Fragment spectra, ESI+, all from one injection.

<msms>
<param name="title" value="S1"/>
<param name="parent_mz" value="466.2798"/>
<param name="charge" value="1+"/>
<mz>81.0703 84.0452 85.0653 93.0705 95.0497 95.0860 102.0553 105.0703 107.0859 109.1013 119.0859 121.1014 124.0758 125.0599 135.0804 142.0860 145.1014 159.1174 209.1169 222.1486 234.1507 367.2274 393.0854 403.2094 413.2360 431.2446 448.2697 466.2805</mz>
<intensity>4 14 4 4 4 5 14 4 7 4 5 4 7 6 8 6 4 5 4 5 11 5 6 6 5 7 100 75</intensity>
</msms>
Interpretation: The ion is C25H40NO7+. tR 7.9 min.
Fragment ions: 466.2805 = C25H40NO7+ (precursor); 448.2697 = C25H38NO6+ (H2O lost); 431.2446 = C25H35O6+ (H2O + NH3 lost); 367.2274 = C24H31O3+ (CH9NO4 lost); 222.1486 = C13H20NO2+; 209.1169 = C12H17O3+; 159.1174 = C12H15+; 145.1014 = C11H13+; 142.0860 = C7H12NO2+; 135.0804 = C9H11O+; 125.0599 = C7H9O2+; 124.0758 = C7H10NO+; 119.0859 = C9H11+; 109.1013 = C8H13+; 107.0859 = C8H11+; 102.0553 = C4H8NO2+; 95.0860 = C7H11+; 93.0705 = C7H9+; 85.0653 = C5H9O+; 84.0452 = C4H6NO+; 81.0703 = C6H9+

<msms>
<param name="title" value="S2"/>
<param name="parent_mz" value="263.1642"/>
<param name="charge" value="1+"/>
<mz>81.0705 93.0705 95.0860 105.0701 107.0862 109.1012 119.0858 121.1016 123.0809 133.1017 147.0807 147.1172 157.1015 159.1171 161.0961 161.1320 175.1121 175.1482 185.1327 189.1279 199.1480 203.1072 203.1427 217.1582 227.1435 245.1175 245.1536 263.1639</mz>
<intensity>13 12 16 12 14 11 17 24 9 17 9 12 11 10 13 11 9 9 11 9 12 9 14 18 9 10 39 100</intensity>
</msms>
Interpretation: The ion is C16H23O3+. tR 8.4 min.
Fragment ions: 263.1639 = C16H23O3+ (precursor); 245.1536 = C16H21O2+ (H2O lost); 227.1435 = C16H19O+ (2 H2O lost); 203.1427 = C14H19O+ (C2H4O2 lost); 203.1072 = C13H15O2+ (C3H8O lost); 199.1480 = C15H19+ (CH2O2 + H2O lost); 189.1279 = C13H17O+ (C3H6O2 lost); 185.1327 = C14H17+ (C2H6O3 lost); 175.1482 = C13H19+ (C3H4O3 lost); 175.1121 = C12H15O+ (C4H8O2 lost); 161.1320 = C12H17+ (C4H6O3 lost); 161.0961 = C11H13O+ (C5H10O2 lost); 159.1171 = C12H15+ (C4H8O3 lost); 157.1015 = C12H13+ (C4H10O3 lost); 147.1172 = C11H15+ (C5H8O3 lost); 147.0807 = C10H11O+ (C6H12O2 lost); 133.1017 = C10H13+ (C6H10O3 lost); 123.0809 = C8H11O+ (C8H12O2 lost); 121.1016 = C9H13+ (C7H10O3 lost); 119.0858 = C9H11+ (C7H12O3 lost); 109.1012 = C8H13+ (C8H10O3 lost); 107.0862 = C8H11+ (C8H12O3 lost); 105.0701 = C8H9+ (C8H14O3 lost); 95.0860 = C7H11+ (C9H12O3 lost); 93.0705 = C7H9+ (C9H14O3 lost); 81.0705 = C6H9+ (C10H14O3 lost)

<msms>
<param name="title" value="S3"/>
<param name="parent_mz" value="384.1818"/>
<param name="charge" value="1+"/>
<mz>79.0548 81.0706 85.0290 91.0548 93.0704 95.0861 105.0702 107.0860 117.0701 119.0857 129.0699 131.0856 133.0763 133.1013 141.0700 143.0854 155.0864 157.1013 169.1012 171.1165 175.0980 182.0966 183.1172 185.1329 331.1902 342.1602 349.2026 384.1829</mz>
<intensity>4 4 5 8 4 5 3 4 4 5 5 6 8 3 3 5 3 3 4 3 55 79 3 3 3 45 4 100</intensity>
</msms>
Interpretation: Ion C23H22N5O+, likely [M+H]+ of C23H21N5O; structure open. tR 7.7 min.
Fragment ions: 384.1829 = C23H22N5O+ (precursor); 342.1602 = C22H20N3O+ (CH2N2 lost); 182.0966 = C13H12N+; 175.0980 = C9H11N4+; 171.1165 = C13H15+; 169.1012 = C13H13+; 157.1013 = C12H13+; 143.0854 = C11H11+; 141.0700 = C11H9+; 133.1013 = C10H13+; 133.0763 = C8H9N2+; 131.0856 = C10H11+; 129.0699 = C10H9+; 119.0857 = C9H11+; 117.0701 = C9H9+; 107.0860 = C8H11+; 105.0702 = C8H9+; 95.0861 = C7H11+; 93.0704 = C7H9+; 91.0548 = C7H7+; 81.0706 = C6H9+; 79.0548 = C6H7+

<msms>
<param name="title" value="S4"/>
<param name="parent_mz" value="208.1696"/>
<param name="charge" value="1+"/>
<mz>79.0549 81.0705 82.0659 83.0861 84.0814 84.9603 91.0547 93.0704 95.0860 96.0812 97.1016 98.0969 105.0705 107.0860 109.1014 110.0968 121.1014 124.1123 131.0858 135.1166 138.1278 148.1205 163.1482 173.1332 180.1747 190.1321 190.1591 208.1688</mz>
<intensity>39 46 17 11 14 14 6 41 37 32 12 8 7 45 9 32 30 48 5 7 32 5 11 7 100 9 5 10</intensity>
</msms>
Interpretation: Best ion formula, uncertain: C13H22NO+. tR 7.5 min.
Fragment ions: 208.1688 = C13H22NO+ (precursor); 190.1591 = C13H20N+ (H2O lost); 180.1747 = C12H22N+ (CO lost); 173.1332 = C13H17+ (H2O + NH3 lost); 163.1482 = C12H19+ (CH3NO lost); 138.1278 = C9H16N+ (C4H6O lost); 135.1166 = C10H15+ (C3H7NO lost); 131.0858 = C10H11+ (C3H11NO lost); 124.1123 = C8H14N+ (C5H8O lost); 121.1014 = C9H13+ (C4H9NO lost); 110.0968 = C7H12N+ (C6H10O lost); 109.1014 = C8H13+ (C5H9NO lost); 107.0860 = C8H11+ (C5H11NO lost); 105.0705 = C8H9+ (C5H13NO lost); 98.0969 = C6H12N+ (C7H10O lost); 97.1016 = C7H13+ (C6H9NO lost); 96.0812 = C6H10N+ (C7H12O lost); 95.0860 = C7H11+ (C6H11NO lost); 93.0704 = C7H9+ (C6H13NO lost); 91.0547 = C7H7+ (C6H15NO lost); 84.0814 = C5H10N+ (C8H12O lost); 83.0861 = C6H11+ (C7H11NO lost); 82.0659 = C5H8N+ (C8H14O lost); 81.0705 = C6H9+ (C7H13NO lost); 79.0549 = C6H7+ (C7H15NO lost)

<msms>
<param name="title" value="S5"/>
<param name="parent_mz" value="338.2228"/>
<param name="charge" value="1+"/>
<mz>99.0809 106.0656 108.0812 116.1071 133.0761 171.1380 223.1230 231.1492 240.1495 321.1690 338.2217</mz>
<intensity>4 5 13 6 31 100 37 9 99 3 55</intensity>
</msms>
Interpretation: Ion C21H28N3O+, likely [M+H]+ of C21H27N3O; structure open. tR 8.9 min.
Fragment ions: 338.2217 = C21H28N3O+ (precursor); 240.1495 = C15H18N3+ (C6H10O lost); 231.1492 = C14H19N2O+ (C7H9N lost); 223.1230 = C15H15N2+ (C6H13NO lost); 133.0761 = C8H9N2+; 116.1071 = C6H14NO+; 108.0812 = C7H10N+; 106.0656 = C7H8N+
Chance of each structure for C21H27N3O [M+H]+: 0.15 CCCCCC(=O)NC(=Nc1ccc(C)cc1)Nc1ccc(C)cc1 (in silico); 0.85 something else

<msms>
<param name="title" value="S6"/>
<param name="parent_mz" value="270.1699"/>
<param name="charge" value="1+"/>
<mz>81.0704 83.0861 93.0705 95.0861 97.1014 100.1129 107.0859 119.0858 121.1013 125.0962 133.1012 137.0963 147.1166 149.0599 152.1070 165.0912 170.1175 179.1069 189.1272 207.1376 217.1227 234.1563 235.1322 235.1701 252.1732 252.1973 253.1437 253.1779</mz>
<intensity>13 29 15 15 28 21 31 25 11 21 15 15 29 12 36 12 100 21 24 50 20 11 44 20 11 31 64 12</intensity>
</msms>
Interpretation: The ion is C14H24NO4+. tR 7.8 min.
Fragment ions: 253.1437 = C14H21O4+ (NH3 lost); 217.1227 = C14H17O2+ (2 H2O + NH3 lost); 207.1376 = C13H19O2+ (CH5NO2 lost); 189.1272 = C13H17O+ (CH7NO3 lost); 179.1069 = C11H15O2+ (C3H9NO2 lost); 170.1175 = C9H16NO2+ (C5H8O2 lost); 165.0912 = C10H13O2+ (C4H11NO2 lost); 152.1070 = C9H14NO+ (C5H10O3 lost); 147.1166 = C11H15+ (C3H9NO4 lost); 137.0963 = C9H13O+ (C5H11NO3 lost); 133.1012 = C10H13+ (C4H11NO4 lost); 125.0962 = C8H13O+ (C6H11NO3 lost); 121.1013 = C9H13+ (C5H11NO4 lost); 119.0858 = C9H11+ (C5H13NO4 lost); 107.0859 = C8H11+ (C6H13NO4 lost); 97.1014 = C7H13+ (C7H11NO4 lost); 95.0861 = C7H11+ (C7H13NO4 lost); 93.0705 = C7H9+ (C7H15NO4 lost); 83.0861 = C6H11+ (C8H13NO4 lost); 81.0704 = C6H9+ (C8H15NO4 lost)

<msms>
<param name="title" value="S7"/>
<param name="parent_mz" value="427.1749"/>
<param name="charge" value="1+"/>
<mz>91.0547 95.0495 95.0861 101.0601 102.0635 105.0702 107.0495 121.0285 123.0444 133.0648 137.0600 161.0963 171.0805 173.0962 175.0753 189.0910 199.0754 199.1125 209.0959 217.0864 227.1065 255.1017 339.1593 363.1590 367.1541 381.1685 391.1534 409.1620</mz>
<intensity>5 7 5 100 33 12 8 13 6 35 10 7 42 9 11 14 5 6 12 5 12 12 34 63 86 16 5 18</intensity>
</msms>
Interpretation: The ion is C24H27O7+. tR 8.2 min.
Fragment ions: 367.1541 = C22H23O5+ (C2H4O2 lost); 363.1590 = C23H23O4+ (CH2O2 + H2O lost); 339.1593 = C21H23O4+ (C3H4O3 lost); 255.1017 = C16H15O3+ (C8H12O4 lost); 227.1065 = C15H15O2+; 217.0864 = C13H13O3+; 209.0959 = C15H13O+; 199.1125 = C14H15O+; 199.0754 = C13H11O2+; 189.0910 = C12H13O2+; 175.0753 = C11H11O2+; 173.0962 = C12H13O+; 171.0805 = C12H11O+; 161.0963 = C11H13O+; 137.0600 = C8H9O2+; 133.0648 = C9H9O+; 123.0444 = C7H7O2+; 121.0285 = C7H5O2+; 107.0495 = C7H7O+; 105.0702 = C8H9+; 101.0601 = C5H9O2+; 95.0861 = C7H11+; 95.0495 = C6H7O+; 91.0547 = C7H7+

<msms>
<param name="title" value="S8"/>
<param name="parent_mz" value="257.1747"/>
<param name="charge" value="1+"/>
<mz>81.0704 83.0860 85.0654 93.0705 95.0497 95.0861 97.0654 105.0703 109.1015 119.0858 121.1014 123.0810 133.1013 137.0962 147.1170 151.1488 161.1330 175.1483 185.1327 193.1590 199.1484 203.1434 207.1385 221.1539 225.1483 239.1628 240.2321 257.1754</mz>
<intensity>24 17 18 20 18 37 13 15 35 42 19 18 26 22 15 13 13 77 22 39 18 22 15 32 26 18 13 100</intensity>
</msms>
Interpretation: The ion is C14H25O4+. Likely class: Fatty Acyls. tR 8.6 min.
Fragment ions: 257.1754 = C14H25O4+ (precursor); 225.1483 = C13H21O3+ (CH4O lost); 221.1539 = C14H21O2+ (2 H2O lost); 207.1385 = C13H19O2+ (CH6O2 lost); 203.1434 = C14H19O+ (3 H2O lost); 193.1590 = C13H21O+ (CH2O2 + H2O lost); 185.1327 = C14H17+ (H8O4 lost); 175.1483 = C13H19+ (CH6O4 lost); 161.1330 = C12H17+ (C2H8O4 lost); 151.1488 = C11H19+ (C3H6O4 lost); 147.1170 = C11H15+ (C3H10O4 lost); 137.0962 = C9H13O+ (C5H12O3 lost); 133.1013 = C10H13+ (C4H12O4 lost); 123.0810 = C8H11O+ (C6H14O3 lost); 121.1014 = C9H13+ (C5H12O4 lost); 119.0858 = C9H11+ (C5H14O4 lost); 109.1015 = C8H13+ (C6H12O4 lost); 105.0703 = C8H9+ (C6H16O4 lost); 97.0654 = C6H9O+ (C8H16O3 lost); 95.0861 = C7H11+ (C7H14O4 lost); 95.0497 = C6H7O+ (C8H18O3 lost); 93.0705 = C7H9+ (C7H16O4 lost); 85.0654 = C5H9O+ (C9H16O3 lost); 83.0860 = C6H11+ (C8H14O4 lost); 81.0704 = C6H9+ (C8H16O4 lost)

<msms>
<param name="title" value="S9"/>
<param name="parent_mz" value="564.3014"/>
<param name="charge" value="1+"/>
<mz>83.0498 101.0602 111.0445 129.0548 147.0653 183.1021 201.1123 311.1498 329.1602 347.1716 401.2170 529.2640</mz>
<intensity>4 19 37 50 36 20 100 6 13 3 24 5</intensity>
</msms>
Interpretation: Ion C26H46NO12+, likely [M+NH4]+ of C26H42O12; structure open. tR 8.6 min.
Fragment ions: 401.2170 = C20H33O8+ (C6H13NO4 lost); 329.1602 = C16H25O7+; 311.1498 = C16H23O6+; 201.1123 = C10H17O4+; 183.1021 = C10H15O3+; 147.0653 = C6H11O4+; 129.0548 = C6H9O3+; 111.0445 = C6H7O2+; 101.0602 = C5H9O2+
Chance of each structure for C26H42O12 [M+NH4]+: 0.18 O=C(O)CCCCC(=O)OCCCCOC(=O)CCCCC(=O)OCCCCOC(=O)CCCCC(=O)O (in silico); 0.82 something else

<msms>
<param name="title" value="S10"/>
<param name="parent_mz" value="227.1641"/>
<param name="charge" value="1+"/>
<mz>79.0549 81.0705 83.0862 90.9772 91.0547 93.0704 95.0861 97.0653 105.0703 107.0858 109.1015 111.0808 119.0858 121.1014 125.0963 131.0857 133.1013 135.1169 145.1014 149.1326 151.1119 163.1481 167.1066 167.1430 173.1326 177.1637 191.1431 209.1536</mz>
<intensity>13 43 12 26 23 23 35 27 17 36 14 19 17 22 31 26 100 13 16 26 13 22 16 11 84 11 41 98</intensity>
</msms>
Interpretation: The ion is C13H23O3+. tR 8.4 min.
Fragment ions: 209.1536 = C13H21O2+ (H2O lost); 191.1431 = C13H19O+ (2 H2O lost); 173.1326 = C13H17+ (3 H2O lost); 167.1430 = C11H19O+ (C2H4O2 lost); 167.1066 = C10H15O2+ (C3H8O lost); 163.1481 = C12H19+ (CH2O2 + H2O lost); 151.1119 = C10H15O+ (C3H8O2 lost); 149.1326 = C11H17+ (C2H6O3 lost); 145.1014 = C11H13+ (C2H10O3 lost); 135.1169 = C10H15+ (C3H8O3 lost); 133.1013 = C10H13+ (C3H10O3 lost); 131.0857 = C10H11+ (C3H12O3 lost); 125.0963 = C8H13O+ (C5H10O2 lost); 121.1014 = C9H13+ (C4H10O3 lost); 119.0858 = C9H11+ (C4H12O3 lost); 111.0808 = C7H11O+ (C6H12O2 lost); 109.1015 = C8H13+ (C5H10O3 lost); 107.0858 = C8H11+ (C5H12O3 lost); 105.0703 = C8H9+ (C5H14O3 lost); 97.0653 = C6H9O+ (C7H14O2 lost); 95.0861 = C7H11+ (C6H12O3 lost); 93.0704 = C7H9+ (C6H14O3 lost); 91.0547 = C7H7+ (C6H16O3 lost); 83.0862 = C6H11+ (C7H12O3 lost); 81.0705 = C6H9+ (C7H14O3 lost); 79.0549 = C6H7+ (C7H16O3 lost)

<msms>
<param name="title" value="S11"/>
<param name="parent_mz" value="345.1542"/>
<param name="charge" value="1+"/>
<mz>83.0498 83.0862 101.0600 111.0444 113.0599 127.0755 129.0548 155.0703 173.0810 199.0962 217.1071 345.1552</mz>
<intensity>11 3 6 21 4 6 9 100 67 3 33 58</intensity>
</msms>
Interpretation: The ion is C16H25O8+. tR 7.8 min.
Fragment ions: 345.1552 = C16H25O8+ (precursor); 217.1071 = C10H17O5+ (C6H8O3 lost); 173.0810 = C8H13O4+ (C8H12O4 lost); 155.0703 = C8H11O3+ (C8H14O5 lost); 129.0548 = C6H9O3+; 127.0755 = C7H11O2+; 111.0444 = C6H7O2+; 101.0600 = C5H9O2+; 83.0498 = C5H7O+

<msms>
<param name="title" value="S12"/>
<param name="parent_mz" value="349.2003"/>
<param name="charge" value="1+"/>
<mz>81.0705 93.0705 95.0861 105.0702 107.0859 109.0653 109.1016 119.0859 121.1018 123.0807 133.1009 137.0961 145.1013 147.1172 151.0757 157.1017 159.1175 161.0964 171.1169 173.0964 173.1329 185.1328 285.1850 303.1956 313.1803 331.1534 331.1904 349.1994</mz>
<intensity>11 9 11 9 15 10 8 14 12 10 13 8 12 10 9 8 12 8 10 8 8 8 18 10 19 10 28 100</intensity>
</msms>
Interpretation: No confident match or formula. tR 7.8 min.

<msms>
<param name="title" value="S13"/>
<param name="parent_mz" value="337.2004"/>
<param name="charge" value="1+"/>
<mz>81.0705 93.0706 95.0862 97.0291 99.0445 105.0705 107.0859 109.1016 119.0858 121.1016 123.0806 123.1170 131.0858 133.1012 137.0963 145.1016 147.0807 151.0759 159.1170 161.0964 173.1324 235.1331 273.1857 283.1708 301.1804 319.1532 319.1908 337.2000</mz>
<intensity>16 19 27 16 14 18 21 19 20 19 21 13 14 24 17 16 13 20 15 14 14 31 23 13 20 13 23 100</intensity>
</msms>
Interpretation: The ion is C19H29O5+. tR 8.0 min.
Fragment ions: 337.2000 = C19H29O5+ (precursor); 319.1908 = C19H27O4+ (H2O lost); 301.1804 = C19H25O3+ (2 H2O lost); 283.1708 = C19H23O2+ (3 H2O lost); 273.1857 = C18H25O2+ (CH2O2 + H2O lost); 235.1331 = C14H19O3+ (C5H10O2 lost); 173.1324 = C13H17+ (C6H12O5 lost); 161.0964 = C11H13O+ (C8H16O4 lost); 159.1170 = C12H15+ (C7H14O5 lost); 151.0759 = C9H11O2+ (C10H18O3 lost); 147.0807 = C10H11O+ (C9H18O4 lost); 145.1016 = C11H13+ (C8H16O5 lost); 137.0963 = C9H13O+; 133.1012 = C10H13+; 131.0858 = C10H11+; 123.1170 = C9H15+; 123.0806 = C8H11O+; 121.1016 = C9H13+; 119.0858 = C9H11+; 109.1016 = C8H13+; 107.0859 = C8H11+; 105.0705 = C8H9+; 99.0445 = C5H7O2+; 97.0291 = C5H5O2+; 95.0862 = C7H11+; 93.0706 = C7H9+; 81.0705 = C6H9+

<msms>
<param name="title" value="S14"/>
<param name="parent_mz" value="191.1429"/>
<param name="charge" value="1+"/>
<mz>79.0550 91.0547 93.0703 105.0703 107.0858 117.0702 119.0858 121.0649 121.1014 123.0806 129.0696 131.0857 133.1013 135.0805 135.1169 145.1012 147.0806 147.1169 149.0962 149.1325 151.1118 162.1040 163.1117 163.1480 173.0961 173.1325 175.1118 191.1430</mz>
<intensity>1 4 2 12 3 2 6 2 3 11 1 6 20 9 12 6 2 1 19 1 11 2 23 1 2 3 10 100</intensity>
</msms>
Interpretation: The ion is C13H19O+. tR 7.1 min.
Fragment ions: 191.1430 = C13H19O+ (precursor); 175.1118 = C12H15O+ (CH4 lost); 173.1325 = C13H17+ (H2O lost); 163.1480 = C12H19+ (CO lost); 163.1117 = C11H15O+ (C2H4 lost); 151.1118 = C10H15O+ (C3H4 lost); 149.1325 = C11H17+ (C2H2O lost); 149.0962 = C10H13O+ (C3H6 lost); 147.1169 = C11H15+ (C2H4O lost); 147.0806 = C10H11O+ (C3H8 lost); 145.1012 = C11H13+ (C2H6O lost); 135.1169 = C10H15+ (C3H4O lost); 135.0805 = C9H11O+ (C4H8 lost); 133.1013 = C10H13+ (C3H6O lost); 131.0857 = C10H11+ (C3H8O lost); 129.0696 = C10H9+ (C3H10O lost); 123.0806 = C8H11O+ (C5H8 lost); 121.1014 = C9H13+ (C4H6O lost); 121.0649 = C8H9O+ (C5H10 lost); 119.0858 = C9H11+ (C4H8O lost); 117.0702 = C9H9+ (C4H10O lost); 107.0858 = C8H11+ (C5H8O lost); 105.0703 = C8H9+ (C5H10O lost); 93.0703 = C7H9+ (C6H10O lost); 91.0547 = C7H7+ (C6H12O lost); 79.0550 = C6H7+ (C7H12O lost)

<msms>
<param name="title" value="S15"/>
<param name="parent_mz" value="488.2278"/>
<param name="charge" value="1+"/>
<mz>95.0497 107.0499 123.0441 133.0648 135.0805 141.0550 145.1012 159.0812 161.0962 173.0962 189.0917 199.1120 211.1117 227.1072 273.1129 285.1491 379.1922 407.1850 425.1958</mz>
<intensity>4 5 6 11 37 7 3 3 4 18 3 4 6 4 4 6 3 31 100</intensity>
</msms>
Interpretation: Ion C26H34NO8+, likely [M+NH4]+ of C26H30O8; structure open. tR 8.4 min.
Fragment ions: 425.1958 = C25H29O6+ (CH5NO2 lost); 285.1491 = C18H21O3+; 273.1129 = C16H17O4+; 211.1117 = C15H15O+; 173.0962 = C12H13O+; 141.0550 = C7H9O3+; 135.0805 = C9H11O+; 133.0648 = C9H9O+; 123.0441 = C7H7O2+; 107.0499 = C7H7O+; 95.0497 = C6H7O+
Chance of each structure for C26H30O8 [M+NH4]+: 0.12 Limonin, CC1(C)OC2CC(=O)OCC23C1CC(=O)C1(C)C3CCC2(C)C(c3ccoc3)OC(=O)C3OC321; 0.88 something else

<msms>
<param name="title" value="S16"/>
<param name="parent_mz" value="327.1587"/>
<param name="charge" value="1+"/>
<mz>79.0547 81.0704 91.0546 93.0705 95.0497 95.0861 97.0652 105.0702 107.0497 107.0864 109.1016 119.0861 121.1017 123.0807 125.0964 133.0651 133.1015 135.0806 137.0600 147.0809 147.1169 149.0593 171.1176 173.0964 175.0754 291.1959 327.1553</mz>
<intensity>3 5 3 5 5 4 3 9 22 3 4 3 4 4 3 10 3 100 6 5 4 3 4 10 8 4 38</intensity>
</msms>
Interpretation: The ion is C20H23O4+. This ion alone may not settle the call. tR 8.0 min.
Fragment ions: 175.0754 = C11H11O2+ (C9H12O2 lost); 173.0964 = C12H13O+ (C8H10O3 lost); 147.0809 = C10H11O+ (C10H12O3 lost); 137.0600 = C8H9O2+ (C12H14O2 lost); 135.0806 = C9H11O+ (C11H12O3 lost); 133.0651 = C9H9O+ (C11H14O3 lost); 107.0497 = C7H7O+; 105.0702 = C8H9+; 95.0497 = C6H7O+; 93.0705 = C7H9+; 81.0704 = C6H9+

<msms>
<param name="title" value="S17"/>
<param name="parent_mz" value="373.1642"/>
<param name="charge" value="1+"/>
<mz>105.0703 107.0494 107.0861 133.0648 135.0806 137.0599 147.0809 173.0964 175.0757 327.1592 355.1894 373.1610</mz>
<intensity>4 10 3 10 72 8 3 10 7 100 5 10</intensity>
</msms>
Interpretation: Ion C21H25O6+, likely [M+H]+ of C21H24O6; structure open. tR 8.1 min.
Fragment ions: 327.1592 = C20H23O4+ (CH2O2 lost); 175.0757 = C11H11O2+ (C10H14O4 lost); 173.0964 = C12H13O+; 137.0599 = C8H9O2+; 135.0806 = C9H11O+; 133.0648 = C9H9O+; 107.0494 = C7H7O+; 105.0703 = C8H9+

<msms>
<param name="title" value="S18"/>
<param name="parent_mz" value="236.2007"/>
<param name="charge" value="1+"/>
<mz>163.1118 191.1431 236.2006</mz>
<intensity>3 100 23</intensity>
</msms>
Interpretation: The ion is C15H26NO+. tR 7.4 min.
Fragment ions: 236.2006 = C15H26NO+ (precursor); 191.1431 = C13H19O+ (C2H7N lost)

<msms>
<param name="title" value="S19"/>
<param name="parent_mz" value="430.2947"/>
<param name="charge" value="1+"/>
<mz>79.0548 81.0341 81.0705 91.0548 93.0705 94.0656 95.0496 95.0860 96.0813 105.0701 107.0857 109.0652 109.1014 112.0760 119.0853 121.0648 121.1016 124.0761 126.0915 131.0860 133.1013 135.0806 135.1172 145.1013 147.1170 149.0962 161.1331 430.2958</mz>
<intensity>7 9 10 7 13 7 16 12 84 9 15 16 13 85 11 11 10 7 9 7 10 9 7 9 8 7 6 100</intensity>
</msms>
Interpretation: The ion is C26H40NO4+. tR 8.2 min.
Fragment ions: 430.2958 = C26H40NO4+ (precursor); 161.1331 = C12H17+; 149.0962 = C10H13O+; 147.1170 = C11H15+; 145.1013 = C11H13+; 135.1172 = C10H15+; 135.0806 = C9H11O+; 133.1013 = C10H13+; 131.0860 = C10H11+; 126.0915 = C7H12NO+; 124.0761 = C7H10NO+; 121.1016 = C9H13+; 121.0648 = C8H9O+; 119.0853 = C9H11+; 112.0760 = C6H10NO+; 109.1014 = C8H13+; 109.0652 = C7H9O+; 107.0857 = C8H11+; 105.0701 = C8H9+; 96.0813 = C6H10N+; 95.0860 = C7H11+; 95.0496 = C6H7O+; 94.0656 = C6H8N+; 93.0705 = C7H9+; 91.0548 = C7H7+; 81.0705 = C6H9+; 81.0341 = C5H5O+; 79.0548 = C6H7+

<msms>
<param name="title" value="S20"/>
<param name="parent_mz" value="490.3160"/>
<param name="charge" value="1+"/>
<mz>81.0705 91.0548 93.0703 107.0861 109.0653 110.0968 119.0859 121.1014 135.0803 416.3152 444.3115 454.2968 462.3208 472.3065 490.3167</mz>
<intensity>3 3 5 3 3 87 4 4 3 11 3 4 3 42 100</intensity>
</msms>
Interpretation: The ion is C28H44NO6+. tR 7.3 min.
Fragment ions: 490.3167 = C28H44NO6+ (precursor); 472.3065 = C28H42NO5+ (H2O lost); 454.2968 = C28H40NO4+ (2 H2O lost); 121.1014 = C9H13+; 119.0859 = C9H11+; 110.0968 = C7H12N+; 93.0703 = C7H9+

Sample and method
Source given for the study: environmental samples
Instrument: Q Exactive
Preparation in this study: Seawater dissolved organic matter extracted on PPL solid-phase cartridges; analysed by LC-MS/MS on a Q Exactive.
Extract: PPL solid phase extraction
Material: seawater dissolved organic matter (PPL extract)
Setting: coastal survey (MBHUI)
Dataset: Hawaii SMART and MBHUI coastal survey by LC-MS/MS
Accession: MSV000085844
